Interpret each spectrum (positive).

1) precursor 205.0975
118.0653 (8)(C8H8N+)  132.0809 (3)(C9H10N+)  144.0812 (11)(C10H10N+)  146.0602 (61)(C9H8NO+)  159.0921 (9)(C10H11N2+)  163.9404 (6)  170.0604 (4)(C11H8NO+)  181.9507 (3)  188.0708 (100)(C11H10NO2+)  205.0989 (12)(precursor)
Which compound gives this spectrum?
Putatively Tryptophan (C11H12N2O2, [M+H]+): NC(Cc1c[nH]c2ccccc12)C(=O)O The spectrum does not separate it from O=C(O)CNCc1c[nH]c2ccccc12. Compound class: Indoles and derivatives. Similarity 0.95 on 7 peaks. tR 2.7 min.

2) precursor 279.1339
147.0919 (10)(C9H11N2+)  149.0236 (50)(C8H5O3+)  163.0871 (8)(C9H11N2O+)  217.0979 (3)(C12H13N2O2+)  217.1339 (5)(C13H17N2O+)  233.1303 (10)  247.1078 (7)(C13H15N2O3+)  261.0860 (9)  261.1241 (24)(C14H17N2O3+)  279.1342 (100)(precursor)
Annotation?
The ion is C14H19N2O4+. Estimated probability 0.94. tR 2.7 min.

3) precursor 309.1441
175.0758 (6)(C11H11O2+)  223.1085 (8)(C11H15N2O3+)  247.1451 (10)(C14H19N2O2+)  263.1387 (7)(C14H19N2O3+)  273.1238 (10)(C15H17N2O3+)  274.1081 (7)(C15H16NO4+)  291.0966 (11)  291.1339 (35)(C15H19N2O4+)  292.1187 (9)(C15H18NO5+)  309.1444 (100)(precursor)
Annotation?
The ion is C15H21N2O5+. Estimated probability 0.99. tR 2.7 min.

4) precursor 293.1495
99.0441 (2)(C5H7O2+)  187.1118 (2)(C13H15O+)  201.0915 (2)(C13H13O2+)  231.1495 (2)(C14H19N2O+)  247.1092 (4)  247.1450 (29)(C14H19N2O2+)  275.1023 (11)  275.1394 (25)(C15H19N2O3+)  276.1212 (2)  293.1501 (100)(precursor)
Which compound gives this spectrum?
The ion is C15H21N2O4+. Estimated probability 0.99. tR 2.7 min.

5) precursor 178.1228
91.0545 (11)(C7H7+)  119.0494 (41)(C8H7O+)  160.0758 (1)  178.1229 (100)(precursor)
Which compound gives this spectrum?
The ion is C11H16NO+. Estimated probability 0.99. tR 2.7 min.
Structure candidates for C11H16NO [M]+, most likely first: trimethyl(phenacyl)azanium, C[N+](C)(C)CC(=O)c1ccccc1, p=19%; [(E)-2-(4-hydroxyphenyl)ethenyl]-trimethylazanium, C[N+](C)(C)C=Cc1ccc(O)cc1, p=6%; trimethyl-(4-methylbenzoyl)azanium, Cc1ccc(C(=O)[N+](C)(C)C)cc1, p=6%; (2-formylphenyl)methyl-trimethylazanium, C[N+](C)(C)Cc1ccccc1C=O, p=4%; none of these, p=65%

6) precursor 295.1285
120.0809 (11)(C8H10N+)  189.0913 (9)(C12H13O2+)  231.1161 (5)  232.0974 (10)(C13H14NO3+)  249.1254 (15)  250.1074 (10)(C13H16NO4+)  277.1181 (51)(C14H17N2O4+)  277.1524 (10)  278.1018 (5)(C14H16NO5+)  295.1282 (100)(precursor)
What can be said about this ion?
Tentative composition C14H19N2O5+. Estimated probability 0.84. tR 2.7 min.

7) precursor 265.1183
176.1068 (3)(C11H14NO+)  203.1187 (3)(C12H15N2O+)  219.0649 (3)(C12H11O4+)  219.1135 (7)(C12H15N2O2+)  220.0979 (6)(C12H14NO3+)  229.0987 (19)  247.1088 (49)(C13H15N2O3+)  247.1452 (22)  248.0918 (6)(C13H14NO4+)  265.1185 (100)(precursor)
What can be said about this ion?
The ion is C13H17N2O4+. Estimated probability 0.99. tR 2.8 min.

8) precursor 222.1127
91.0544 (6)(C7H7+)  105.0703 (9)(C8H9+)  119.0493 (21)(C8H7O+)  135.0441 (5)(C8H7O2+)  163.0391 (16)(C9H7O3+)  163.0756 (12)(C10H11O2+)  176.1074 (9)(C11H14NO+)  178.1232 (17)(C11H16NO+)  204.1022 (21)(C12H14NO2+)  222.1129 (100)(precursor)
Best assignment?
The ion is C12H16NO3+. Estimated probability 1.00. tR 2.8 min.

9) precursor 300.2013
89.0599 (100)(C4H9O2+ from *CCOCCO)  133.0861 (63)(C6H13O3+ from *CCOCCOCCO)  177.1123 (20)  236.0932 (5)  254.1031 (5)  264.0866 (3)  282.0974 (9)  283.1752 (57)(C12H27O7+)
What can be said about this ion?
Hexaethylene glycol, OCCOCCOCCOCCOCCOCCO; C12H26O7, [M+NH4]+. No standard was run. Estimated probability 0.94. tR 2.8 min.
Structure candidates for C12H26O7 [M+NH4]+, most likely first: Hexaethylene glycol, OCCOCCOCCOCCOCCOCCO, p=94%; none of these, p=6%

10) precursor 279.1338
124.0761 (2)(C7H10NO+)  147.0919 (16)(C9H11N2+)  149.0236 (51)(C8H5O3+)  163.0869 (4)(C9H11N2O+)  244.0981 (3)(C14H14NO3+)  247.1078 (22)(C13H15N2O3+)  261.1230 (23)(C14H17N2O3+)  261.1610 (5)  262.1081 (2)(C14H16NO4+)  279.1342 (100)(precursor)
Annotation?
The ion is C14H19N2O4+. Estimated probability 0.99. tR 2.8 min.

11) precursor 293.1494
136.0762 (4)(C8H10NO+)  201.0908 (2)(C13H13O2+)  206.1167 (3)  231.1493 (4)(C14H19N2O+)  247.1078 (7)(C13H15N2O3+)  247.1434 (5)  275.1013 (8)  275.1392 (20)(C15H19N2O3+)  276.1236 (2)(C15H18NO4+)  293.1501 (100)(precursor)
What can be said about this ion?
The ion is C15H21N2O4+. Estimated probability 0.99. tR 2.8 min.

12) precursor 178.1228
91.0544 (12)(C7H7+)  119.0493 (39)(C8H7O+)  160.0758 (2)  178.1228 (100)(precursor)
Best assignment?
The ion is C11H16NO+. Estimated probability 0.99. tR 2.8 min.
Structure candidates for C11H16NO [M]+, most likely first: trimethyl(phenacyl)azanium, C[N+](C)(C)CC(=O)c1ccccc1, p=19%; [(E)-2-(4-hydroxyphenyl)ethenyl]-trimethylazanium, C[N+](C)(C)C=Cc1ccc(O)cc1, p=6%; trimethyl-(4-methylbenzoyl)azanium, Cc1ccc(C(=O)[N+](C)(C)C)cc1, p=6%; (2-formylphenyl)methyl-trimethylazanium, C[N+](C)(C)Cc1ccccc1C=O, p=4%; none of these, p=65%

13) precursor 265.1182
120.0808 (5)(C8H10N+)  203.1194 (10)  219.1129 (8)(C12H15N2O2+)  220.0979 (3)(C12H14NO3+)  229.0980 (18)(C13H13N2O2+)  229.1338 (6)  247.1082 (54)(C13H15N2O3+)  247.1441 (23)  248.0916 (5)(C13H14NO4+)  265.1185 (100)(precursor)
Which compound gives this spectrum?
The ion is C13H17N2O4+. Estimated probability 1.00. tR 2.9 min.

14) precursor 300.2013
87.0442 (2)  89.0599 (100)(C4H9O2+ from *CCOCCO)  133.0861 (63)(C6H13O3+ from *CCOCCOCCO)  177.1125 (21)  195.1228 (4)  236.0930 (2)  239.1487 (3)  282.0969 (4)  283.1751 (66)(C12H27O7+)
Best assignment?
Hexaethylene glycol, OCCOCCOCCOCCOCCOCCO; C12H26O7, [M+NH4]+. No standard was run. Class: Organooxygen compounds. Estimated probability 0.95. tR 2.9 min.
Structure candidates for C12H26O7 [M+NH4]+, most likely first: Hexaethylene glycol, OCCOCCOCCOCCOCCOCCO, p=95%; none of these, p=5%

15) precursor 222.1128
91.0543 (6)(C7H7+)  105.0701 (26)(C8H9+)  119.0495 (20)(C8H7O+)  135.0443 (6)(C8H7O2+)  163.0390 (13)(C9H7O3+)  163.0755 (8)(C10H11O2+)  176.1067 (12)(C11H14NO+)  178.1228 (20)(C11H16NO+)  204.1022 (34)(C12H14NO2+)  222.1131 (100)(precursor)
Annotation?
The ion is C12H16NO3+. Estimated probability 1.00. tR 2.9 min.

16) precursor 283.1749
89.0599 (100)(C4H9O2+)  133.0861 (52)(C6H13O3+)  147.0810 (3)  163.0757 (4)  177.1126 (11)(C8H17O4+)  219.0650 (3)  238.1083 (3)  265.1192 (8)  266.1028 (4)  283.1711 (23)
What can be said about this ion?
Formula C12H26O7, ion [M+H]+. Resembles Hexaethylene glycol (C(CO)OCCOCCOCCOCCOCCO) but not peak for peak; possibly an isomer. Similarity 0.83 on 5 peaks. Possibly an in-source product of scan 14. tR 2.9 min.

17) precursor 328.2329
89.0599 (62)(C4H9O2+)  103.0390 (8)(C4H7O3+)  133.0861 (52)(C6H13O3+)  177.1121 (22)(C8H17O4+)  264.0883 (7)  282.1006 (6)  283.1750 (100)(C12H27O7+)  293.1045 (6)  310.0919 (13)  310.1298 (9)
Best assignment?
C14H34NO7+; most likely C14H30O7 as [M+NH4]+. No structure assigned. Class: Organooxygen compounds. Estimated probability 0.96. tR 2.9 min.

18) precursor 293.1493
206.1177 (12)(C12H16NO2+)  231.1143 (3)  231.1497 (11)(C14H19N2O+)  243.1129 (4)(C14H15N2O2+)  247.1474 (6)  249.1600 (6)(C14H21N2O2+)  261.1263 (4)  275.1016 (8)  275.1389 (26)(C15H19N2O3+)  293.1503 (100)(precursor)
What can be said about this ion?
The ion is C15H21N2O4+. Estimated probability 0.99. tR 2.9 min.

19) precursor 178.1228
91.0544 (11)(C7H7+)  118.0864 (1)  119.0493 (38)(C8H7O+)  160.0757 (2)  178.1228 (100)(precursor)
Identity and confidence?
The ion is C11H16NO+. Estimated probability 1.00. tR 2.9 min.
Structure candidates for C11H16NO [M]+, most likely first: trimethyl(phenacyl)azanium, C[N+](C)(C)CC(=O)c1ccccc1, p=28%; (2-formylphenyl)methyl-trimethylazanium, C[N+](C)(C)Cc1ccccc1C=O, p=18%; [(E)-2-(4-hydroxyphenyl)ethenyl]-trimethylazanium, C[N+](C)(C)C=Cc1ccc(O)cc1, p=13%; trimethyl-(4-methylbenzoyl)azanium, Cc1ccc(C(=O)[N+](C)(C)C)cc1, p=5%; none of these, p=36%

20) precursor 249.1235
161.0963 (7)(C11H13O+)  188.0941 (3)  203.1191 (7)(C12H15N2O+)  216.0900 (8)  231.1132 (100)(C13H15N2O2+)  249.1238 (63)(precursor)
Which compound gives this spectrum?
C13H17N2O3+; most likely C13H16N2O3 as [M+H]+. No structure assigned. Estimated probability 0.74. tR 2.9 min.
Structure candidates for C13H16N2O3 [M+H]+, most likely first: CC1=C(N2CC2)C(=O)C(CCO)=C(N2CC2)C1=O, p=7%; Cc1c(CO)c2c(n1C)C(=O)C=C(N(C)C)C2=O, p=7%; none of these, p=86%

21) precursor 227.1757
83.0858 (4)(C6H11+)  100.1122 (100)(C6H14N+)  209.1652 (33)(C12H21N2O+)  227.1758 (54)(precursor)
Which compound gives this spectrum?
The ion is C12H23N2O2+. Estimated probability 1.00. tR 3.0 min.

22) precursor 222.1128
91.0542 (7)(C7H7+)  119.0494 (25)(C8H7O+)  135.0442 (7)(C8H7O2+)  163.0395 (14)(C9H7O3+)  163.0757 (5)(C10H11O2+)  176.1075 (7)(C11H14NO+)  178.1230 (25)(C11H16NO+)  204.0660 (5)  204.1027 (21)(C12H14NO2+)  222.1128 (100)(precursor)
Which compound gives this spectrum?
The ion is C12H16NO3+. Estimated probability 1.00. tR 3.0 min.

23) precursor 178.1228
91.0544 (10)(C7H7+)  119.0493 (36)(C8H7O+)  160.0757 (4)  178.1229 (100)(precursor)
Annotation?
The ion is C11H16NO+. Estimated probability 0.99. tR 3.0 min.
Structure candidates for C11H16NO [M]+, most likely first: trimethyl(phenacyl)azanium, C[N+](C)(C)CC(=O)c1ccccc1, p=19%; [(E)-2-(4-hydroxyphenyl)ethenyl]-trimethylazanium, C[N+](C)(C)C=Cc1ccc(O)cc1, p=6%; trimethyl-(4-methylbenzoyl)azanium, Cc1ccc(C(=O)[N+](C)(C)C)cc1, p=6%; (2-formylphenyl)methyl-trimethylazanium, C[N+](C)(C)Cc1ccccc1C=O, p=4%; none of these, p=65%

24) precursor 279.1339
131.0859 (7)(C10H11+)  147.0923 (7)(C9H11N2+)  149.0236 (82)(C8H5O3+)  233.1325 (5)  234.1144 (4)  235.1453 (6)(C13H19N2O2+)  243.1121 (8)  261.0872 (3)  261.1233 (34)(C14H17N2O3+)  279.1341 (100)(precursor)
Identity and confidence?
The ion is C14H19N2O4+. Estimated probability 0.99. tR 3.1 min.

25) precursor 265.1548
119.0857 (2)  191.1065 (3)(C12H15O2+)  201.0903 (2)  219.1501 (7)(C13H19N2O+)  229.1338 (4)(C14H17N2O+)  247.1097 (10)  247.1445 (47)(C14H19N2O2+)  248.0915 (3)  248.1294 (1)  265.1552 (100)(precursor)
Best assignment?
The ion is C14H21N2O3+. Estimated probability 1.00. tR 3.1 min.

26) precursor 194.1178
107.0495 (3)(C7H7O+)  135.0442 (43)(C8H7O2+)  148.0756 (1)  166.1231 (2)(C10H16NO+)  170.9737 (1)  176.0711 (2)  176.1067 (2)(C11H14NO+)  176.1201 (2)  194.1178 (100)(precursor)
What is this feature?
The ion is C11H16NO2+. Estimated probability 1.00. tR 3.1 min.

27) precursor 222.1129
91.0545 (9)(C7H7+)  119.0494 (26)(C8H7O+)  135.0440 (7)(C8H7O2+)  163.0395 (18)(C9H7O3+)  163.0754 (9)(C10H11O2+)  176.1070 (7)(C11H14NO+)  178.0867 (7)(C10H12NO2+)  178.1228 (25)(C11H16NO+)  204.1020 (27)(C12H14NO2+)  222.1127 (100)(precursor)
What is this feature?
The ion is C12H16NO3+. Estimated probability 1.00. tR 3.1 min.

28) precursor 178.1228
91.0544 (11)(C7H7+)  119.0493 (40)(C8H7O+)  160.0757 (2)  178.1229 (100)(precursor)
Identity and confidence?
The ion is C11H16NO+. Estimated probability 1.00. tR 3.1 min.
Structure candidates for C11H16NO [M]+, most likely first: trimethyl(phenacyl)azanium, C[N+](C)(C)CC(=O)c1ccccc1, p=28%; (2-formylphenyl)methyl-trimethylazanium, C[N+](C)(C)Cc1ccccc1C=O, p=18%; [(E)-2-(4-hydroxyphenyl)ethenyl]-trimethylazanium, C[N+](C)(C)C=Cc1ccc(O)cc1, p=13%; trimethyl-(4-methylbenzoyl)azanium, Cc1ccc(C(=O)[N+](C)(C)C)cc1, p=5%; none of these, p=36%

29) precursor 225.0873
105.0342 (5)(C7H5O+)  124.0766 (5)(C7H10NO+)  161.0714 (15)(C9H9N2O+)  164.0709 (14)(C9H10NO2+)  179.0705 (6)  179.0837 (14)  181.0759 (17)  207.0778 (33)(C10H11N2O3+)  207.1164 (5)  225.0885 (100)(precursor)
What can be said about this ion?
C10H13N2O4+; most likely C10H12N2O4 as [M+H]+. No structure assigned. Estimated probability 0.90. tR 3.2 min.

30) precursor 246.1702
85.0288 (100)(C4H5O2+)  165.0913 (7)(C10H13O2+)  183.1018 (18)(C10H15O3+)  187.0971 (21)(C9H15O4+)  193.0857 (4)  211.0972 (6)  228.0662 (7)  228.1018 (12)  229.1071 (7)  246.1707 (41)(precursor)
Identity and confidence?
The ion is C12H24NO4+. Estimated probability 0.97. tR 3.2 min.

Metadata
Source given for the study: environmental samples
MS platform: Q-Exactive
Preparation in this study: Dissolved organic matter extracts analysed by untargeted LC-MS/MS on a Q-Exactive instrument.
Method: Q-Exactive LC-MS/MS
Material: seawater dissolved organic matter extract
Project: DOM Scripps Pier - 02162016
